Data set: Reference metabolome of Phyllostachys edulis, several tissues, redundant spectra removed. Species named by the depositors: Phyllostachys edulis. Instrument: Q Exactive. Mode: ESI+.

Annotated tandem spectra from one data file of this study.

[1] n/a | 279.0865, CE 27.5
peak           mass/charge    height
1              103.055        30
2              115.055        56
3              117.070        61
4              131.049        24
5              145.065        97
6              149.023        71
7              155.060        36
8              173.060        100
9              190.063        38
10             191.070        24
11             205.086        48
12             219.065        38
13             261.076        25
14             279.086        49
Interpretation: The ion is C14H15O6+. Confidence 1.00.
Peak assignments: 103.055 C8H7+ loss of C6H8O6 | 115.055 C9H7+ loss of C5H8O6 | 117.070 C9H9+ loss of C5H6O6 | 131.049 C9H7O+ loss of C5H8O5 | 145.065 C10H9O+ loss of C4H6O5 | 149.023 C8H5O3+ loss of C6H10O3 | 173.060 C11H9O2+ loss of C3H6O4 | 190.063 C11H10O3+• | 191.070 C11H11O3+ loss of C3H4O3 | 205.086 C12H13O3+ loss of C2H2O3 | 219.065 C12H11O4+ loss of C2H4O2 | 261.076 C14H13O5+ loss of H2O | 279.086 C14H15O6+ (precursor)

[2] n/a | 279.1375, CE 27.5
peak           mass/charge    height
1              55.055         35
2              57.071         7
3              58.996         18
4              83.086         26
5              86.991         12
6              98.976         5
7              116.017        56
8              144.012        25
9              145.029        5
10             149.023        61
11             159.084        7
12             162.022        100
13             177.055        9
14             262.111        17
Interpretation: The ion is C11H23N2O4S+. Likely class: Carboxylic acids and derivatives. Confidence 0.99.
Peak assignments: 55.055 C4H7+ | 57.071 C4H9+ | 58.996 C2H3S+ | 83.086 C6H11+ loss of C5H12N2O4S | 86.991 C3H3OS+ loss of C8H20N2O3 | 116.017 C4H6NOS+ loss of C7H17NO3 | 144.012 C5H6NO2S+ loss of C6H17NO2 | 145.029 C9H5O2+ loss of C2H18N2O2S | 149.023 C8H5O3+ loss of C3H18N2OS | 159.084 C8H15OS+ loss of C3H8N2O3 | 162.022 C5H8NO3S+ loss of C6H15NO | 262.111 C11H20NO4S+ loss of NH3

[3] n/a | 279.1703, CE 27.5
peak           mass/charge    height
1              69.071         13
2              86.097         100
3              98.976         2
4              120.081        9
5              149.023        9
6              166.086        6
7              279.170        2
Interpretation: Ion C15H23N2O3+, likely [M+H]+ of C15H22N2O3; structure open. Likely class: Carboxylic acids and derivatives. Confidence 1.00.
Possible structures for C15H22N2O3 [M+H]+ (probability): H-Ile-Phe, CCC(C)C(N)C(=O)NC(Cc1ccccc1)C(=O)O, p=17% | H-Leu-Phe-OH, CC(C)CC(N)C(=O)NC(Cc1ccccc1)C(=O)O, p=6% | none of these, p=77%
Peak assignments: 69.071 C5H9+ | 86.097 C5H12N+ loss of C10H11NO3 | 120.081 C8H10N+ loss of C7H13NO3 | 149.023 C8H5O3+ loss of C7H18N2 | 166.086 C9H12NO2+ loss of C6H11NO | 279.170 C15H23N2O3+ (precursor)
